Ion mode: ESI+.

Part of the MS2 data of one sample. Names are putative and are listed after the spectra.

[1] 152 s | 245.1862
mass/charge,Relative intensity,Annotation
72.0811,999,C4H10N+
146.1178,782,C7H16NO2+ (loss of C5H9NO)
193.1230,177,
124.0872,172,
86.0965,139,C5H12N+
245.1858,102,C12H25N2O3+ precursor
133.1015,97,C10H13+
228.1020,96,
171.1495,78,C9H19N2O+ (loss of C3H6O2)
73.0844,75,
100.0758,74,C5H10NO+
147.1170,67,C11H15+ (loss of CH10N2O3)
147.1215,60,
211.1331,56,
[2] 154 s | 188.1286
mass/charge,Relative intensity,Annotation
138.0917,999,C8H12NO+ (loss of CH6O2)
170.1177,566,C9H16NO2+ (loss of H2O)
110.0966,458,C7H12N+ (loss of C2H6O3)
156.1020,387,C8H14NO2+ (loss of CH4O)
110.0602,162,C6H8NO+ (loss of C3H10O2)
140.1073,144,C8H14NO+ (loss of CH4O2)
139.0950,93,
95.0856,63,C7H11+ (loss of C2H7NO3)
171.1211,62,
96.0444,57,C5H6NO+ (loss of C4H12O2)
96.0808,53,C6H10N+ (loss of C3H8O3)
83.0857,52,C6H11+
69.0702,49,C5H9+
111.0806,47,C7H11O+ (loss of C2H7NO2)
[3] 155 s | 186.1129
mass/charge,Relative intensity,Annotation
126.0916,999,C7H12NO+ (loss of C2H4O2)
186.1128,353,C9H16NO3+ precursor
83.0857,114,C6H11+
138.0917,111,C8H12NO+ (loss of CH4O2)
127.0949,84,
170.1177,59,
55.0548,54,C4H7+
156.1020,43,C8H14NO2+ (loss of CH2O)
110.0966,42,C7H12N+ (loss of C2H4O3)
[4] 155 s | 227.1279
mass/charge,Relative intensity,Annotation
121.1014,999,C9H13+
163.1118,225,C11H15O+ (loss of CH2O2 + H2O)
191.1070,207,C12H15O2+ (loss of 2 H2O)
181.1226,153,C11H17O2+ (loss of CH2O2)
227.1279,122,C12H19O4+ precursor
122.1047,106,
209.1176,66,C12H17O3+ (loss of H2O)
119.0858,59,C9H11+
149.0963,56,C10H13O+ (loss of C2H6O3)
90.9767,44,
135.1171,43,C10H15+ (loss of C2H4O4)
[5] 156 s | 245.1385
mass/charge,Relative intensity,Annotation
121.1014,999,C9H13+
191.1070,250,C12H15O2+ (loss of 3 H2O)
163.1118,228,C11H15O+ (loss of CH6O4)
181.1225,152,C11H17O2+ (loss of CH2O2 + H2O)
227.1279,127,C12H19O4+ (loss of H2O)
122.1048,95,
72.0811,82,
209.1176,77,C12H17O3+ (loss of 2 H2O)
119.0858,57,C9H11+
86.0966,51,
149.0964,48,C10H13O+ (loss of C2H8O4)
146.1178,47,
[6] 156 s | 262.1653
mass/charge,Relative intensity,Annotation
121.1014,999,C9H13+
227.1279,692,C12H19O4+ (loss of H2O + NH3)
191.1070,356,C12H15O2+ (loss of H9NO3)
160.1332,313,C8H18NO2+
181.1226,278,C11H17O2+ (loss of CH7NO3)
86.0965,242,
209.1175,235,C12H17O3+ (loss of 2 H2O + NH3)
163.1118,172,C11H15O+ (loss of CH9NO4)
187.1445,137,
74.0603,115,
228.1315,98,
122.1049,89,
262.1632,85,C12H24NO5+ precursor
202.1343,79,
[7] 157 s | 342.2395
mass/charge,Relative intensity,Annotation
229.1548,999,C11H21N2O3+
70.0654,891,C4H8N+
86.0965,561,C5H12N+
183.1497,177,C10H19N2O+
185.1651,143,
211.1445,113,C11H19N2O2+
230.1587,108,
342.2400,98,C17H32N3O4+ precursor
265.0862,89,
199.1808,87,
180.0658,82,
126.0916,75,
198.0768,72,
72.0811,72,C4H10N+
[8] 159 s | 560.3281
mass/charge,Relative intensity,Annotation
89.0598,999,C4H9O2+
133.0862,573,C6H13O3+
87.0441,392,C4H7O2+
99.0441,387,C5H7O2+
111.0442,196,C6H7O2+
155.0704,191,C8H11O3+
177.1126,118,C8H17O4+
69.0338,114,C4H5O+
173.0810,99,C8H13O4+
83.0493,92,C5H7O+
125.0600,84,C7H9O2+
137.0601,59,C8H9O2+
131.0705,53,C6H11O3+
195.1232,47,C8H19O5+
[9] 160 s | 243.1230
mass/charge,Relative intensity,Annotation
179.1069,999,C11H15O2+ (loss of CH2O2 + H2O)
119.0858,788,C9H11+
121.1014,588,C9H13+
165.0912,558,C10H13O2+ (loss of C2H6O3)
161.0962,342,C11H13O+ (loss of CH6O4)
137.0965,253,C9H13O+
207.1020,227,C12H15O3+ (loss of 2 H2O)
163.1118,210,C11H15O+ (loss of CH4O4)
227.1278,191,
133.1016,176,C10H13+
191.1071,156,
181.1224,146,C11H17O2+ (loss of CH2O3)
86.0965,139,
189.0912,124,C12H13O2+ (loss of 3 H2O)
[10] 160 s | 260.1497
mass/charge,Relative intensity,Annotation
121.1014,999,C9H13+
179.1069,869,C11H15O2+ (loss of CH7NO3)
227.1279,492,
119.0858,384,C9H11+
165.0912,380,C10H13O2+ (loss of C2H9NO3)
225.1122,369,C12H17O4+ (loss of H2O + NH3)
191.1070,328,
207.1021,288,C12H15O3+ (loss of 2 H2O + NH3)
181.1226,237,C11H17O2+ (loss of CH5NO3)
163.1117,226,C11H15O+ (loss of CH7NO4)
161.0962,195,C11H13O+ (loss of CH9NO4)
209.1174,185,
243.1227,167,C12H19O5+ (loss of NH3)
86.0966,165,
[11] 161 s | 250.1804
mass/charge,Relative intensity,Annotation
250.1802,999,C15H24NO2+ precursor
150.1279,599,C10H16N+
101.0598,212,C5H9O2+
55.0547,129,C4H7+
59.0496,95,C3H7O+
151.1313,69,
83.0493,36,C5H7O+
[12] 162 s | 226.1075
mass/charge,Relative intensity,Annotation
180.0658,999,C9H10NO3+ (loss of C2H6O)
152.0708,917,C8H10NO2+ (loss of C3H6O2)
226.1075,916,C11H16NO4+ precursor
138.0553,574,C7H8NO2+ (loss of C4H8O2)
124.0760,403,C7H10NO+
121.1014,399,C9H13+
90.9767,338,
166.0864,317,C9H12NO2+ (loss of C2H4O2)
110.0602,296,C6H8NO+
208.0972,292,C11H14NO3+ (loss of H2O)
126.0917,281,C7H12NO+
152.0571,198,
135.0444,193,C8H7O2+ (loss of C3H9NO2)
194.1180,163,
[13] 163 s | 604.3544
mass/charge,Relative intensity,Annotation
89.0598,999,C4H9O2+
133.0863,547,C6H13O3+
87.0442,359,C4H7O2+
99.0442,347,C5H7O2+
155.0704,215,C8H11O3+
111.0443,165,C6H7O2+
69.0339,133,C4H5O+
177.1123,91,C8H17O4+
125.0599,78,C7H9O2+
83.0493,76,C5H7O+
173.0811,57,C8H13O4+
131.0709,55,C6H11O3+
73.0288,53,C3H5O2+
129.0552,47,C6H9O3+
[14] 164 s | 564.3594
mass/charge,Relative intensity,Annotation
89.0598,999,C4H9O2+
133.0862,442,C6H13O3+
87.0442,112,C4H7O2+
177.1124,73,C8H17O4+
90.0631,49,
[15] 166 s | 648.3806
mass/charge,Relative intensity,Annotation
89.0598,999,C4H9O2+
133.0863,523,C6H13O3+
87.0441,355,C4H7O2+
99.0441,280,C5H7O2+
111.0443,144,C6H7O2+
69.0338,141,C4H5O+
155.0704,114,C8H11O3+
125.0600,84,C7H9O2+
83.0493,78,C5H7O+
177.1125,75,C8H17O4+
131.0705,51,C6H11O3+
73.0287,47,C3H5O2+
90.0631,44,
137.0601,44,C8H9O2+
[16] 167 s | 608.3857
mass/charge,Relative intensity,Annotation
89.0598,999,C4H9O2+
133.0862,525,C6H13O3+
87.0442,132,C4H7O2+
177.1124,96,C8H17O4+
90.0631,45,
[17] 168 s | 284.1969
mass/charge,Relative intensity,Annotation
284.1969,999,C14H26N3O3+ precursor
82.0653,522,C5H8N+
114.1279,224,C7H16N+
266.1864,190,C14H24N3O2+ (loss of H2O)
185.1288,110,C9H17N2O2+ (loss of C5H9NO)
164.0707,107,
167.1180,99,C9H15N2O+
55.0547,91,C4H7+
111.0554,67,C5H7N2O+
100.0757,51,C5H10NO+
267.1899,48,
101.0598,45,C5H9O2+
184.1125,36,C13H14N+
157.1014,35,C12H13+
[18] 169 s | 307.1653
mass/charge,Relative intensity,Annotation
164.0706,999,C9H10NO2+
138.0917,305,C8H12NO+
182.0816,247,C9H12NO3+
152.0708,183,C8H10NO2+
136.0762,112,C8H10NO+
165.0740,106,
126.0916,69,C7H12NO+
170.0814,55,C8H12NO3+
289.1544,41,C16H21N2O3+ (loss of H2O)
[19] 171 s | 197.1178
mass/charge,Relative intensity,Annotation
197.1178,999,C11H17O3+ precursor
179.1069,904,C11H15O2+ (loss of H2O)
135.1171,608,C10H15+ (loss of CH2O3)
107.0857,340,C8H11+ (loss of C3H6O3)
133.1015,277,C10H13+ (loss of CH2O2 + H2O)
161.0962,255,C11H13O+ (loss of 2 H2O)
180.1103,131,
93.0700,102,C7H9+
152.1072,90,
125.0029,60,
136.1206,53,
158.0031,50,
151.1120,48,C10H15O+ (loss of CH2O2)
106.9921,46,
[20] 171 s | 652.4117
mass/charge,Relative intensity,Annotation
89.0598,999,C4H9O2+
133.0863,579,C6H13O3+
87.0441,143,C4H7O2+
177.1124,119,C8H17O4+
131.0706,41,C6H11O3+

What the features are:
1 (245.1862): Likely formula C12H24N2O3 ([M+H]+, ion C12H25N2O3+).
Chance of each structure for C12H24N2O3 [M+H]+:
  17% COC(=O)C(CC(C)C)NC(=O)C(N)C(C)C
  83% other
2 (188.1286): Likely formula C9H17NO3 ([M+H]+, ion C9H18NO3+).
3 (186.1129): The ion is C9H16NO3+.
4 (227.1279): The ion is C12H19O4+.
5 (245.1385): Likely formula C12H20O5 ([M+H]+, ion C12H21O5+).
6 (262.1653): The ion is C12H24NO5+.
7 (342.2395): C17H31N3O4, [M+H]+: diprotin A or an isomer (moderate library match). C(NC(=O)C1CCCN1C(=O)C(N)C(C)CC)(C(=O)O)C(C)CC
8 (560.3281): Likely formula C24H46O13 ([M+NH4]+, ion C24H50NO13+).
9 (243.1230): Formula only (level 4): ion C12H19O5+; adduct uncertain. Co-elutes with 10, which gives this ion as a fragment: possibly formed in the source.
10 (260.1497): The ion is C12H22NO5+.
11 (250.1804): The ion is C15H24NO2+.
12 (226.1075): Tentative composition C11H16NO4+.
13 (604.3544): Likely formula C26H50O14 ([M+NH4]+, ion C26H54NO14+).
14 (564.3594): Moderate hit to dodecaethylene glycol, OCCOCCOCCOCCOCCOCCOCCOCCOCCOCCOCCOCCO; C24H50O13 as [M+NH4]+. The formula is firmer than the structure.
15 (648.3806): Likely formula C28H54O15 ([M+NH4]+, ion C28H58NO15+).
Chance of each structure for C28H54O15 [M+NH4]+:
  14% OCCOCCOCCOCCOCCOCCOC1COC2C(OCCOCCOCCOCCOCCO)COC12 (in silico)
  86% other
16 (608.3857): Tentative: HO-PEG13-OH (C26H54O14, [M+NH4]+), OCCOCCOCCOCCOCCOCCOCCOCCOCCOCCOCCOCCOCCO, or a close isomer.
17 (284.1969): Tentative composition C14H26N3O3+.
18 (307.1653): The ion is C16H23N2O4+.
19 (197.1178): C11H16O3, seen as [M+H]+. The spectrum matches Loliolide, CC1(C)CC(O)CC2(C)OC(=O)C=C12 (MSI level 2).
20 (652.4117): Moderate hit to HO-PEG14-OH, OCCOCCOCCOCCOCCOCCOCCOCCOCCOCCOCCOCCOCCOCCO; C28H58O15 as [M+NH4]+. The formula is firmer than the structure.
